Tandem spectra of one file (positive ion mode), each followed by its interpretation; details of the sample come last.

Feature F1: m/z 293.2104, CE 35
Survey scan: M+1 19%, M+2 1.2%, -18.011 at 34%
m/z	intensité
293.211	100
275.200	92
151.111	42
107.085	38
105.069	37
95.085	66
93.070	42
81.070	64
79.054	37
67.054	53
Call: Composition C18H29O3+; not identified further. Likely class: Fatty Acyls. May be an in-source fragment. Retention time: 155 s.
Fragment ions: 67.054 C5H7+; 79.054 C6H7+; 81.070 C6H9+; 93.070 C7H9+; 95.085 C7H11+ (C11H18O3 lost); 105.069 C8H9+ (C10H20O3 lost); 107.085 C8H11+ (C10H18O3 lost); 151.111 C10H15O+ (C8H14O2 lost); 275.200 C18H27O2+ (H2O lost); 293.211 C18H29O3+ (precursor)

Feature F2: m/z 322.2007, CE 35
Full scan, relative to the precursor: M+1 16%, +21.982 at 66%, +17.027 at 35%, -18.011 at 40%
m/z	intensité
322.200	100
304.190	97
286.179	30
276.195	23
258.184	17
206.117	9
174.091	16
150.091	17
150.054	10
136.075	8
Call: Composition C18H28NO4+; not identified further. Retention time: 155 s.
Fragment ions: 136.075 C8H10NO+ (C10H18O3 lost); 150.054 C8H8NO2+ (C10H20O2 lost); 150.091 C9H12NO+ (C9H16O3 lost); 174.091 C11H12NO+ (C7H16O3 lost); 206.117 C12H16NO2+ (C6H12O2 lost); 258.184 C17H24NO+ (CH2O2 + H2O lost); 276.195 C17H26NO2+ (CH2O2 lost); 286.179 C18H24NO2+ (2 H2O lost); 304.190 C18H26NO3+ (H2O lost); 322.200 C18H28NO4+ (precursor)

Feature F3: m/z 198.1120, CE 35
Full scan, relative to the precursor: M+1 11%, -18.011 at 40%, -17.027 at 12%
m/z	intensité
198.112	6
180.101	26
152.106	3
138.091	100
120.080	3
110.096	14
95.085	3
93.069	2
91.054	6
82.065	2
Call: Likely formula C10H15NO3 ([M+H]+, ion C10H16NO3+). Retention time: 155 s.
Fragment ions: 91.054 C7H7+ (C3H9NO3 lost); 110.096 C7H12N+ (C3H4O3 lost); 138.091 C8H12NO+ (C2H4O2 lost); 180.101 C10H14NO2+ (H2O lost); 198.112 C10H16NO3+ (precursor)

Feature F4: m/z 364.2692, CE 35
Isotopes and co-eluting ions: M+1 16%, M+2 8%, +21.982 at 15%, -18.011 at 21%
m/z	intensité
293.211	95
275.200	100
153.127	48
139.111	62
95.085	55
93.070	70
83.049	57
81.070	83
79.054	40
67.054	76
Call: Likely formula C18H34O6 ([M+NH4]+, ion C18H38NO6+). Retention time: 156 s.
Fragment ions: 67.054 C5H7+; 79.054 C6H7+; 81.070 C6H9+; 83.049 C5H7O+; 93.070 C7H9+; 95.085 C7H11+; 139.111 C9H15O+; 153.127 C10H17O+; 275.200 C18H27O2+ (H11NO4 lost); 293.211 C18H29O3+ (H9NO3 lost)

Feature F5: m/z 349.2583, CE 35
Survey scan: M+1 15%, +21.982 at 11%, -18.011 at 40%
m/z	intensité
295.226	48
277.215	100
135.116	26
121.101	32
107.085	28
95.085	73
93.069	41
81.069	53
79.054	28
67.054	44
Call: Likely formula C18H36O6 ([M+H]+, ion C18H37O6+). Retention time: 156 s.
Possible structures for C18H36O6 [M+H]+ (probability): 9,10,12,13-Tetrahydroxyoctadecanoic acid, CCCCCC(O)C(O)CC(O)C(O)CCCCCCCC(=O)O (19%); O=C(O)CCCCCCCC(O)CCC(O)C(O)CCCCCO (in silico) (5%); not listed (76%)
Fragment ions: 67.054 C5H7+; 79.054 C6H7+; 81.069 C6H9+; 93.069 C7H9+; 95.085 C7H11+; 107.085 C8H11+; 121.101 C9H13+; 135.116 C10H15+; 277.215 C18H29O2+ (H8O4 lost); 295.226 C18H31O3+ (3 H2O lost)

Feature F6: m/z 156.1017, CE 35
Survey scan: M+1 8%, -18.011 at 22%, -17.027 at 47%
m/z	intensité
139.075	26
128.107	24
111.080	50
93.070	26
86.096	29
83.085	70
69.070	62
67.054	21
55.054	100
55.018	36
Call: Composition C8H14NO2+; not identified further. Retention time: 156 s.
Fragment ions: 55.018 C3H3O+ (C5H11NO lost); 55.054 C4H7+ (C4H7NO2 lost); 67.054 C5H7+ (C3H7NO2 lost); 69.070 C5H9+ (C3H5NO2 lost); 83.085 C6H11+ (C2H3NO2 lost); 86.096 C5H12N+ (C3H2O2 lost); 93.070 C7H9+ (CH5NO2 lost); 111.080 C7H11O+ (CH3NO lost); 128.107 C7H14NO+ (CO lost); 139.075 C8H11O2+ (NH3 lost)

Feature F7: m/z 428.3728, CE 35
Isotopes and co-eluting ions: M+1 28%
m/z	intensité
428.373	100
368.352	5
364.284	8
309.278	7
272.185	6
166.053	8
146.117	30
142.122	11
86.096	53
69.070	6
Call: Composition C25H50NO4+; not identified further. Likely class: Carboxylic acids and derivatives. Retention time: 156 s.
Fragment ions: 69.070 C5H9+; 86.096 C5H12N+; 142.122 C8H16NO+; 146.117 C7H16NO2+; 272.185 C14H26NO4+ (C11H24 lost); 309.278 C20H37O2+ (C5H13NO2 lost); 428.373 C25H50NO4+ (precursor)

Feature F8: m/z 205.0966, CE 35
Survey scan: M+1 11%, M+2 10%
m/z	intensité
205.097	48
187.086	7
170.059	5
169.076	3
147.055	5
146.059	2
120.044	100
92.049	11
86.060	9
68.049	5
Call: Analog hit: 1,2,3,9-Tetrahydropyrrolo(2,1-b)quinazolin-9-ol | OC1c2ccccc2N=C2CCCN21 | [M+H]+ | delta +15.9949 | +O. Ion C11H13N2O2+, neutral C11H12N2O2. The scaffold is a hypothesis. Retention time: 157 s.
Fragment ions: 68.049 C4H6N+ (C7H7NO2 lost); 86.060 C4H8NO+ (C7H5NO lost); 92.049 C6H6N+ (C5H7NO2 lost); 120.044 C7H6NO+ (C4H7NO lost); 170.059 C11H8NO+ (H2O + NH3 lost); 187.086 C11H11N2O+ (H2O lost); 205.097 C11H13N2O2+ (precursor)

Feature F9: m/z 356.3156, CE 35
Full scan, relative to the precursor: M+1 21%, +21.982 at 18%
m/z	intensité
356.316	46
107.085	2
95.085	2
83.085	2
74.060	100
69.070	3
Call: Likely formula C21H41NO3 ([M+H]+, ion C21H42NO3+). Retention time: 157 s.
Fragment ions: 74.060 C3H8NO+; 356.316 C21H42NO3+ (precursor)

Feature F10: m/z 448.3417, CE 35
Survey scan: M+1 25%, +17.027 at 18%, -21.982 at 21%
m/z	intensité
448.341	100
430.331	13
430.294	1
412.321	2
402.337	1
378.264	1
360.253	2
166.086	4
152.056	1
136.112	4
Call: Composition C27H46NO4+; not identified further. Retention time: 157 s.
Fragment ions: 136.112 C9H14N+; 166.086 C9H12NO2+; 360.253 C22H34NO3+ (C5H12O lost); 430.331 C27H44NO3+ (H2O lost); 448.341 C27H46NO4+ (precursor)

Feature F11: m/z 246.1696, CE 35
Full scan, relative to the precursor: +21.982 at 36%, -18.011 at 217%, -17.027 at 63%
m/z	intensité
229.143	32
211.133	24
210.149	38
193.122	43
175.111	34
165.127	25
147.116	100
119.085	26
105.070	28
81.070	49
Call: Composition C12H24NO4+; not identified further. Retention time: 158 s.
Fragment ions: 81.070 C6H9+ (C6H15NO4 lost); 105.070 C8H9+ (C4H15NO4 lost); 119.085 C9H11+ (C3H13NO4 lost); 147.116 C11H15+ (CH9NO4 lost); 165.127 C11H17O+ (CH7NO3 lost); 175.111 C12H15O+ (H9NO3 lost); 193.122 C12H17O2+ (2 H2O + NH3 lost); 210.149 C12H20NO2+ (2 H2O lost); 211.133 C12H19O3+ (H2O + NH3 lost); 229.143 C12H21O4+ (NH3 lost)

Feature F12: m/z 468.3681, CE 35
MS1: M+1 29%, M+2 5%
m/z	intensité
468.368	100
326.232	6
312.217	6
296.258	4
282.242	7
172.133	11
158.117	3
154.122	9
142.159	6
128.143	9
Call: Tentative composition C27H50NO5+. Retention time: 158 s.
Fragment ions: 128.143 C8H18N+; 142.159 C9H20N+; 154.122 C9H16NO+; 158.117 C8H16NO2+; 172.133 C9H18NO2+; 282.242 C17H32NO2+ (C10H18O3 lost); 296.258 C18H34NO2+ (C9H16O3 lost); 312.217 C17H30NO4+ (C10H20O lost); 326.232 C18H32NO4+ (C9H18O lost); 468.368 C27H50NO5+ (precursor)

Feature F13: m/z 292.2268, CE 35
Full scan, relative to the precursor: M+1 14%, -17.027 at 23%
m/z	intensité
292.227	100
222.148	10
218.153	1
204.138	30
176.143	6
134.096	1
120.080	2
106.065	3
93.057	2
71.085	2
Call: Composition C18H30NO2+; not identified further. Retention time: 159 s.
Fragment ions: 71.085 C5H11+; 106.065 C7H8N+ (C11H22O2 lost); 120.080 C8H10N+ (C10H20O2 lost); 176.143 C12H18N+ (C6H12O2 lost); 204.138 C13H18NO+ (C5H12O lost); 218.153 C14H20NO+ (C4H10O lost); 222.148 C13H20NO2+ (C5H10 lost); 292.227 C18H30NO2+ (precursor)

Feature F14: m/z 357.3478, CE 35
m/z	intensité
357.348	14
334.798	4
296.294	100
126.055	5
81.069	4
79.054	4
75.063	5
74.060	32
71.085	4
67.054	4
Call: Likely formula C21H44N2O2 ([M+H]+, ion C21H45N2O2+). Retention time: 159 s.
Possible structures for C21H44N2O2 [M+H]+ (probability): 3-(hexadecanoylamino)-N,N-dimethylpropan-1-amine oxide, CCCCCCCCCCCCCCCC(=O)NCCC[N+](C)(C)[O-] (25%); N-[3-(2-hydroxyethylamino)propyl]hexadecanamide, CCCCCCCCCCCCCCCC(=O)NCCCNCCO (6%); not listed (69%)
Fragment ions: 71.085 C5H11+; 74.060 C3H8NO+; 79.054 C6H7+; 81.069 C6H9+; 296.294 C19H38NO+ (C2H7NO lost); 357.348 C21H45N2O2+ (precursor)

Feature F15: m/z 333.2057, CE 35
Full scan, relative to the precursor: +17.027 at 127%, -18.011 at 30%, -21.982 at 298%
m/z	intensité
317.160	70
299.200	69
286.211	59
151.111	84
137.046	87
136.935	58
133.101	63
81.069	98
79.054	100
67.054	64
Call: Composition C20H29O4+; not identified further. Retention time: 159 s.
Fragment ions: 67.054 C5H7+; 79.054 C6H7+; 81.069 C6H9+; 133.101 C10H13+; 151.111 C10H15O+ (C10H14O3 lost)

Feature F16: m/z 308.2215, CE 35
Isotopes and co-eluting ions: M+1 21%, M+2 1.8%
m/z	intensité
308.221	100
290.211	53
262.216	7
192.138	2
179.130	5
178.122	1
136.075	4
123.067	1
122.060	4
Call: Likely formula C18H29NO3 ([M+H]+, ion C18H30NO3+). Retention time: 160 s.
Fragment ions: 122.060 C7H8NO+ (C11H22O2 lost); 136.075 C8H10NO+ (C10H20O2 lost); 192.138 C12H18NO+ (C6H12O2 lost); 262.216 C17H28NO+ (CH2O2 lost); 290.211 C18H28NO2+ (H2O lost); 308.221 C18H30NO3+ (precursor)

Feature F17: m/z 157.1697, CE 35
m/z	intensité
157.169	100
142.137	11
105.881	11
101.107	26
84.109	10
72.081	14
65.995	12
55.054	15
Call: Likely formula C9H20N2 ([M+H]+, ion C9H21N2+). Retention time: 160 s.
Possible structures for C9H20N2 [M+H]+ (probability): 5,5,7,7-tetramethyl-1,4-diazepane, CC1(C)CC(C)(C)NCCN1 (19%); N'-cyclopentylbutane-1,4-diamine, NCCCCNC1CCCC1 (5%); 1,2,7,7-tetramethyl-1,4-diazepane, CC1CNCCC(C)(C)N1C (5%); not listed (71%)
Fragment ions: 55.054 C4H7+ (C5H14N2 lost); 72.081 C4H10N+ (C5H11N lost); 101.107 C5H13N2+ (C4H8 lost); 157.169 C9H21N2+ (precursor)

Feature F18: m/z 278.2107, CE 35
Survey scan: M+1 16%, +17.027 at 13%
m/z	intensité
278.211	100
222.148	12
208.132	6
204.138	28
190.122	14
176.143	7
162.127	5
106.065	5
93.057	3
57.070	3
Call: Composition C17H28NO2+; not identified further. Retention time: 161 s.
Fragment ions: 57.070 C4H9+; 93.057 C6H7N+•; 106.065 C7H8N+ (C10H20O2 lost); 162.127 C11H16N+ (C6H12O2 lost); 176.143 C12H18N+ (C5H10O2 lost); 190.122 C12H16NO+ (C5H12O lost); 204.138 C13H18NO+ (C4H10O lost); 208.132 C12H18NO2+ (C5H10 lost); 222.148 C13H20NO2+ (C4H8 lost); 278.211 C17H28NO2+ (precursor)

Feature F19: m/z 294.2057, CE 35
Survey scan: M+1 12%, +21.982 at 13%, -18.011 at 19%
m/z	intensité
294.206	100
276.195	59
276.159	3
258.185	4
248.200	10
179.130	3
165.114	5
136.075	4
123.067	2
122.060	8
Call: Likely formula C17H27NO3 ([M+H]+, ion C17H28NO3+). Retention time: 162 s.
Fragment ions: 122.060 C7H8NO+ (C10H20O2 lost); 136.075 C8H10NO+ (C9H18O2 lost); 248.200 C16H26NO+ (CH2O2 lost); 258.185 C17H24NO+ (2 H2O lost); 276.195 C17H26NO2+ (H2O lost); 294.206 C17H28NO3+ (precursor)

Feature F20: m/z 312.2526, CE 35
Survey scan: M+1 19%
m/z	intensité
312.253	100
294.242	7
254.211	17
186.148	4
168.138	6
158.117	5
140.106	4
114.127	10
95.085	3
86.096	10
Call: Composition C18H34NO3+; not identified further. Retention time: 162 s.
Fragment ions: 86.096 C5H12N+; 95.085 C7H11+; 114.127 C7H16N+ (C11H18O3 lost); 140.106 C8H14NO+ (C10H20O2 lost); 158.117 C8H16NO2+ (C10H18O lost); 168.138 C10H18NO+ (C8H16O2 lost); 186.148 C10H20NO2+ (C8H14O lost); 254.211 C15H28NO2+ (C3H6O lost); 294.242 C18H32NO2+ (H2O lost); 312.253 C18H34NO3+ (precursor)

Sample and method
Sample origin: Homo sapiens
MS platform: Obitrap ID-X Tribrid
This injection: method: HILIC, positive ESI, metabolomics; time: 872 days post-mortem; material: tibial bone; clinical group: deceased body donor; decomposition stage: Skeletonised
Data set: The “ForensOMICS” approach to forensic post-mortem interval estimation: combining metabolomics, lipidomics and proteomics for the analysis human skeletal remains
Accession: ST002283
